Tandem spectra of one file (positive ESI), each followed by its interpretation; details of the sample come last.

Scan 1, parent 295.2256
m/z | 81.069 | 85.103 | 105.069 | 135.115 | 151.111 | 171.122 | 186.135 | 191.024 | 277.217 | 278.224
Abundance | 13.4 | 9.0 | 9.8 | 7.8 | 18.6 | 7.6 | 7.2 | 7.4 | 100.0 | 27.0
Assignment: Ion formula C18H31O3+; adduct and structure open. Confidence 0.99. Retention time: 358 s.
Peaks:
81.069: C6H9+
105.069: C8H9+
135.115: C10H15+
151.111: C10H15O+
277.217: C18H29O2+ loss of H2O

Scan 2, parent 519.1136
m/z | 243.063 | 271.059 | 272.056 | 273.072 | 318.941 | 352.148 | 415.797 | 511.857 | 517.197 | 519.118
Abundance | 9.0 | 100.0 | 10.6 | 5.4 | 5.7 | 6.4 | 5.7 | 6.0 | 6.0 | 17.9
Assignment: Ion formula C24H23O13+; adduct and structure open. Confidence 0.96. Retention time: 189 s.
Peaks:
243.063: C14H11O4+
271.059: C15H11O5+
519.118: precursor

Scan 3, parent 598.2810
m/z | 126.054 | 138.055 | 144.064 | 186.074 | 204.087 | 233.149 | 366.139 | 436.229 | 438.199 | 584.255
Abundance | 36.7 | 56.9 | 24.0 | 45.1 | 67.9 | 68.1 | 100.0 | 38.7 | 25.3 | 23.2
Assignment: Ion C24H44N3O14+, likely [M+H]+ of C24H43N3O14; structure open. Likely class: Organooxygen compounds. Confidence 0.93. Retention time: 35 s.
Peaks:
126.054: C6H8NO2+
138.055: C7H8NO2+
144.064: C6H10NO3+
186.074: C3H12N3O6+
204.087: C8H14NO5+
233.149: C10H21N2O4+
366.139: C14H24NO10+
436.229: C18H34N3O9+
438.199: C18H32NO11+
Chance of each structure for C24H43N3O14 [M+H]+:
0.11 CCC(C)C(NC(=O)C(N)C(C)OC1OC(CO)C(O)C(OC2OC(CO)C(O)C(O)C2O)C1NC(C)=O)C(=O)O (in silico)
0.04 CC(=O)NC1C(OC(C)C(N)C(=O)NC(CC(C)C)C(=O)O)OC(CO)C(O)C1OC1OC(CO)C(O)C(O)C1O (in silico)
0.85 none of these

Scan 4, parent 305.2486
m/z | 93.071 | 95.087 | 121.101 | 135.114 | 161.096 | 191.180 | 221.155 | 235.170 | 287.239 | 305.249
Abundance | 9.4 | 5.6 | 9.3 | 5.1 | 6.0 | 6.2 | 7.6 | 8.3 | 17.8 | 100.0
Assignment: Lipid FA 20:4 (C20H32O2, [M+H]+), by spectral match. Belongs to fatty acid. Retention time: 425 s.
Peaks:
93.071: C7H9+
95.087: C7H11+
121.101: C9H13+
161.096: C11H13O+
191.180: C14H23+
221.155: C14H21O2+ loss of C6H12
235.170: C15H23O2+ loss of C5H10
287.239: C20H31O+ loss of H2O
305.249: precursor

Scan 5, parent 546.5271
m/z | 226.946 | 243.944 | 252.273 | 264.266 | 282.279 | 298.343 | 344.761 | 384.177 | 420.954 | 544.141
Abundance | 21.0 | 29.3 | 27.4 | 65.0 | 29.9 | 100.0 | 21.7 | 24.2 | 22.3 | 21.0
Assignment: Cer 18:1;O2/18:1, C36H69NO3, [M+H-H2O]+; ceramide by its class-specific fragments. Retention time: 588 s.
Peaks:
264.266: C18H34N+
282.279: C18H36NO+

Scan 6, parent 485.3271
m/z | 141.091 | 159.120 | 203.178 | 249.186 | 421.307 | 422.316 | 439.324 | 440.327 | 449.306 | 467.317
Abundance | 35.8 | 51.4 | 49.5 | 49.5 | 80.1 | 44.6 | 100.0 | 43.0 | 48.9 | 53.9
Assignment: Ion formula C30H45O5+; adduct and structure open. Confidence 0.99. Retention time: 279 s.
Peaks:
141.091: C8H13O2+
203.178: C15H23+
249.186: C16H25O2+
421.307: C29H41O2+ loss of CH2O2 + H2O
439.324: C29H43O3+ loss of CH2O2
449.306: C30H41O3+ loss of 2 H2O
467.317: C30H43O4+ loss of H2O

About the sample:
Species: Homo sapiens
Acquired on: impact
Study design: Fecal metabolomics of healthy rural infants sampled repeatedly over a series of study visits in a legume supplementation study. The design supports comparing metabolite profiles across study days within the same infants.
Time: day 0
Extract: ethanol-water (9:1)
Method: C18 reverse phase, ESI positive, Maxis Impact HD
Clinical group: healthy
Material: feces
Project: Malawi Legume Study
